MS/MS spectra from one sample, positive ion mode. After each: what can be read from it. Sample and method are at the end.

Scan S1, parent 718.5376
strong (>30%): 184.0726 [C5H15NO4P+] 575.5061 [C37H67O4+] 577.5189 [C37H69O4+]
medium (5-30%): 109.0970 133.0989 136.9702 173.0494 179.1309 212.1965 218.9176 239.2355 [C16H31O+] 240.2361 248.2487 265.2531 [C18H33O+] 267.2686 [C18H35O+] 306.2757 315.1459 339.2892 [C21H39O3+] 456.9313 494.5638 [C34H72N+] 576.5046 578.5238 579.5334 [C37H71O4+]
weak (<5%): 121.1103 124.0860 173.1148 207.0250 [C3H12O8P+] 221.2248 [C16H29+] 285.1926 373.1298 467.5386 495.5821 564.9507 578.5895 [C38H76NO2+] 581.7427 582.6876
Result: The ion is C39H77NO8P+. Class: Glycerophospholipids. Confidence 0.99. tR 13.1 min.

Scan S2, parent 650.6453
strong (>30%): 264.2686 [C18H34N+] 265.2696 282.2787 [C18H36NO+]
medium (5-30%): 121.0994 123.0806 [C8H11O+] 123.1159 [C9H15+] 151.1059 170.8521 173.1305 189.1630 [C14H21+] 252.2663 253.1262 258.2756 263.2489 285.3000 287.3155 292.2922 299.1396 313.1695 317.2103 324.3270 [C21H42NO+] 337.2352 337.2744 [C21H37O3+] 338.2743 339.2987 355.3199 [C22H43O3+] 487.3528 489.4834 506.4097 536.5824 576.6146 599.4950 614.4979 632.4092 647.5859 648.4711
Result: Fragments are those of a ceramide. Mass fits Cer 18:1;O2/24:0, C42H83NO3, as [M+H]+. tR 9.8 min.

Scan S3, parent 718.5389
strong (>30%): 184.0727 [C5H15NO4P+] 577.5213 [C37H69O4+]
medium (5-30%): 133.0822 185.0746 232.9685 239.2359 [C16H31O+] 308.2896 321.2343 376.3153 391.2916 417.3059 486.1907 489.3957 546.3469 575.4993 [C37H67O4+] 576.5319 [C37H70NO3+] 578.5168 579.6451 580.5286 [C36H70NO4+]
weak (<5%): 104.1062 [C5H14NO+] 109.0971 139.1494 155.0087 241.2356 265.2545 270.3160 [C18H40N+] 327.2010 335.2685 [C18H40O3P+] 340.2884 350.2274 368.8915 392.3437 535.0114 579.5240 605.6495 680.3291
Result: The ion is C39H77NO8P+. Class: Glycerophospholipids. Confidence 0.99. tR 7.0 min.

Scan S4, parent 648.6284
strong (>30%): 264.2680 [C18H34N+] 282.2769
medium (5-30%): 211.2015 252.2667 [C17H34N+] 265.2720 630.6263 646.6277
weak (<5%): 48.9093 61.0344 69.0047 110.0646 112.0891 124.1169 138.0961 138.1241 139.0912 141.1637 149.0990 176.1513 181.0766 230.0676 247.2332 251.2320 262.9476 264.3211 283.2827 283.3358 284.2865 494.5558 508.3615 570.8813 589.5789 631.6133 645.5456 645.6011 645.6802
Result: Cer 18:1;O2/24:1, C42H81NO3, [M+H]+; ceramide by its class-specific fragments. tR 12.4 min.

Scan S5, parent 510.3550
strong (>30%): 369.3341 [C23H45O3+]
medium (5-30%): 98.1084 137.1296 140.0676 144.1361 149.0990 155.0036 161.1161 [C8H17O3+] 163.1486 [C12H19+] 173.0195 189.1000 215.2011 [C13H27O2+] 216.0670 219.1734 [C15H23O+] 249.2478 254.2832 [C17H36N+] 257.0756 258.2785 [C16H36NO+] 261.1167 270.3157 [C18H40N+] 280.9684 281.2884 283.1685 283.3324 316.3184 338.3332 340.3391 351.1464 370.3502 371.3424 371.3692 451.3985 456.2430 493.3607 508.4152 508.5830
Result: LPE 20:0, C25H52NO7P, [M+H]+; lysophosphatidylethanolamine by its class-specific fragments. tR 7.5 min.

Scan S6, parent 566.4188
strong (>30%): 425.4012 [C27H53O3+]
medium (5-30%): 98.1085 107.0884 119.0498 [C8H7O+] 125.0800 140.0678 142.0248 [C6H6O4+•] 152.1144 153.0474 165.0892 178.0960 195.1229 195.2145 198.0465 216.0624 [C5H15NO6P+] 242.2834 [C16H36N+] 264.2421 277.2824 278.1735 [C16H24NO3+] 284.2972 286.3071 298.3116 [C19H40NO+] 314.1941 342.3852 363.7401 387.7347 394.4122 395.2627 395.4113 426.4033 427.4070 451.3780 [C28H51O4+] 513.4482 524.4474 563.4243 564.4388
Result: lysophosphatidylethanolamine; LPE 24:0; C29H60NO7P; [M+H]+. The spectrum gives chain length, not branching or attachment site. tR 9.1 min.

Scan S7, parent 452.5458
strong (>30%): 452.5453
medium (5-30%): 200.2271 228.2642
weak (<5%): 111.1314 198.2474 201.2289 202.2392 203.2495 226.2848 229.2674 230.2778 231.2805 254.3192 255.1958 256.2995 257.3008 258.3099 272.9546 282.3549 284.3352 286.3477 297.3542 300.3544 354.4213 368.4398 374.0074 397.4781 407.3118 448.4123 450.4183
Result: No confident match or formula. tR 11.8 min.

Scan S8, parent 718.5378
strong (>30%): 184.0730 [C5H15NO4P+] 575.5042 [C37H67O4+] 576.5059 577.5164 [C37H69O4+] 716.7925
medium (5-30%): 95.0862 [C7H11+] 97.1030 123.1136 124.1170 125.1311 133.0874 137.1324 [C10H17+] 139.1540 177.1140 205.1928 239.2411 265.2693 267.2719 306.2731 306.2986 308.2957 [C20H38NO+] 322.3102 [C21H40NO+] 333.2186 [C17H34O4P+] 438.4990 486.7121 494.5575 497.2750 497.3384 510.5661 520.5026 577.4023 577.5823 578.5234 [C33H73NO4P+] 579.5333 [C37H71O4+] 581.5078 [C36H70O3P+] 606.5512
Result: The ion is C39H77NO8P+. Class: Glycerophospholipids. Confidence 0.99. tR 10.1 min.

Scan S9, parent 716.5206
strong (>30%): 184.0717 [C9H12O4+•] 575.5023 [C37H67O4+] 577.5142
medium (5-30%): 86.0517 185.0734 365.1530 492.5590 494.5655 [C34H72N+] 576.5035 578.5255 579.5299
weak (<5%): 101.0754 105.0710 123.1140 124.0874 124.9969 147.1145 180.1485 186.0850 187.0760 189.1645 [C14H21+] 235.1443 264.2654 265.0811 266.2539 272.2523 297.2599 308.1258 319.2727 337.2731 [C21H37O3+] 339.2708 446.3631 [C28H48NO3+] 577.6058 603.4213 669.4437 713.4999
Result: The ion is C39H75NO8P+. Class: Glycerophospholipids. Confidence 0.99. tR 9.3 min.

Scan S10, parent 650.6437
strong (>30%): 264.2682 [C18H34N+] 265.2712 337.2713 [C21H37O3+]
medium (5-30%): 100.0772 109.0990 111.0803 [C7H11O+] 121.1036 123.0738 123.1134 132.0847 163.1569 175.1185 177.1684 179.1809 184.0713 192.8605 207.1363 224.2285 227.1341 258.2764 262.2537 [C18H32N+] 263.8895 277.2145 [C18H29O2+] 280.2556 282.2786 [C18H36NO+] 283.2787 321.2479 403.2973 414.2206 423.3775 439.3294 544.1899 599.5019 600.5071 647.4937 647.5291
Result: Level 3: Cer 18:1;O2/24:0 | C42H83NO3 | [M+H]+. tR 10.0 min.

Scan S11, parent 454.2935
strong (>30%): 313.2738 [C19H37O3+]
medium (5-30%): 109.1009 [C8H13+] 142.0225 155.0096 [C3H8O5P+] 282.2810 283.2778 313.3184 314.2755
weak (<5%): 97.1050 123.1176 125.0956 125.1301 140.0927 162.9532 171.0626 173.0203 174.8111 195.1061 207.0994 216.0575 239.2347 257.2458 278.2961 279.1755 279.2818 282.3174 295.1973 299.9756 308.1662 314.2010 315.9158 320.2979 321.2662 333.2767 337.2075 380.1764
Result: Lipid: LPE 16:0 (C21H44NO7P, [M+H]+). tR 6.2 min.

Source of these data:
Species named by the depositors: Pseudomonas aeruginosa group
MS platform: maXis
Setting: pH 6.5
Material: sputum culture in artificial CF medium
Title: WinCF pH Experiments
